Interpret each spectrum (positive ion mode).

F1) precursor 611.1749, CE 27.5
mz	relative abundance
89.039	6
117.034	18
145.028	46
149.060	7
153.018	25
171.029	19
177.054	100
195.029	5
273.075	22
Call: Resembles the [M+H]+ spectrum of a known compound (O=C(C=Cc1ccc(O)cc1)OC1C(Oc2cc(O)c3c(c2)OC(c2ccc(O)cc2)CC3=O)OC(CO)C(O)C1O, m/z 581.1654); the precursor differs by +CH2O. Formula C31H30O13, [M+H]+. The scaffold is a hypothesis.
Fragment ions: 273.075 C15H13O5+; 195.029 C9H7O5+; 177.054 C10H9O3+; 171.029 C7H7O5+; 153.018 C7H5O4+; 149.060 C9H9O2+

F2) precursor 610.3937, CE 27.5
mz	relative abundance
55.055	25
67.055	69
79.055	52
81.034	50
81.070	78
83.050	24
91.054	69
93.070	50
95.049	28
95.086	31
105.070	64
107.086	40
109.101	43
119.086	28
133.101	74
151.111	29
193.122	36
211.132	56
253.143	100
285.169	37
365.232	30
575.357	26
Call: Likely formula C33H52O9 ([M+NH4]+, ion C33H56NO9+).
Fragment ions: 575.357 C33H51O8+ loss of H2O + NH3; 365.232 C21H33O5+; 285.169 C15H25O5+; 253.143 C14H21O4+; 211.132 C12H19O3+; 193.122 C12H17O2+; 151.111 C10H15O+; 133.101 C10H13+; 119.086 C9H11+; 109.101 C8H13+; 107.086 C8H11+; 105.070 C8H9+; 95.086 C7H11+; 95.049 C6H7O+; 93.070 C7H9+; 91.054 C7H7+; 83.050 C5H7O+; 81.070 C6H9+; 81.034 C5H5O+; 79.055 C6H7+; 67.055 C5H7+; 55.055 C4H7+

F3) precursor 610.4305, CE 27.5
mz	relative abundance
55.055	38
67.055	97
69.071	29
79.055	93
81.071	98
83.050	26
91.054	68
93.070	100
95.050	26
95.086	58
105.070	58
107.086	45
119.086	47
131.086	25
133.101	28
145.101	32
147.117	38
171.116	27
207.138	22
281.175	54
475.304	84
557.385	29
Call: Likely formula C34H56O8 ([M+NH4]+, ion C34H60NO8+).
Fragment ions: 557.385 C34H53O6+ loss of 2 H2O + NH3; 281.175 C16H25O4+; 207.138 C13H19O2+; 171.116 C13H15+; 147.117 C11H15+; 145.101 C11H13+; 133.101 C10H13+; 131.086 C10H11+; 119.086 C9H11+; 107.086 C8H11+; 105.070 C8H9+; 95.086 C7H11+; 95.050 C6H7O+; 93.070 C7H9+; 91.054 C7H7+; 83.050 C5H7O+; 81.071 C6H9+; 79.055 C6H7+; 69.071 C5H9+; 67.055 C5H7+; 55.055 C4H7+

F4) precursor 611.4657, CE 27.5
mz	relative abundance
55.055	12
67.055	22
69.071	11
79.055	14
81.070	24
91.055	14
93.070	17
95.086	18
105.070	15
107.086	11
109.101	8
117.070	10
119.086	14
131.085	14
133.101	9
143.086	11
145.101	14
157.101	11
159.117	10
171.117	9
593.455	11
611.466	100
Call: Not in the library, but it fragments like DG 36:6 offset by -2.0157 = -H2. Likely C39H62O5, observed as [M+H]+. Reads as two fewer hydrogens (one more ring or double bond). The link is tentative.
Fragment ions: 611.466 C39H63O5+ (precursor); 171.117 C13H15+; 159.117 C12H15+; 157.101 C12H13+; 145.101 C11H13+; 143.086 C11H11+; 133.101 C10H13+; 131.085 C10H11+; 119.086 C9H11+; 117.070 C9H9+; 109.101 C8H13+; 107.086 C8H11+; 105.070 C8H9+; 95.086 C7H11+; 93.070 C7H9+; 91.055 C7H7+; 81.070 C6H9+; 79.055 C6H7+; 69.071 C5H9+; 67.055 C5H7+; 55.055 C4H7+

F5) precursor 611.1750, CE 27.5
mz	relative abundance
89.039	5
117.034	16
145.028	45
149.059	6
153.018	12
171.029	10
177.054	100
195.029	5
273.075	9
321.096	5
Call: Level 3: related to the [M+H]+ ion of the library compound, O=C(C=Cc1ccc(O)cc1)OC1C(Oc2cc(O)c3c(c2)OC(c2ccc(O)cc2)CC3=O)OC(CO)C(O)C1O, with +CH2O (+30.0106 Da). Formula C31H30O13, [M+H]+. Treat the relationship as a lead only.
Fragment ions: 321.096 C16H17O7+; 273.075 C15H13O5+; 195.029 C9H7O5+; 177.054 C10H9O3+; 171.029 C7H7O5+; 153.018 C7H5O4+; 149.059 C9H9O2+
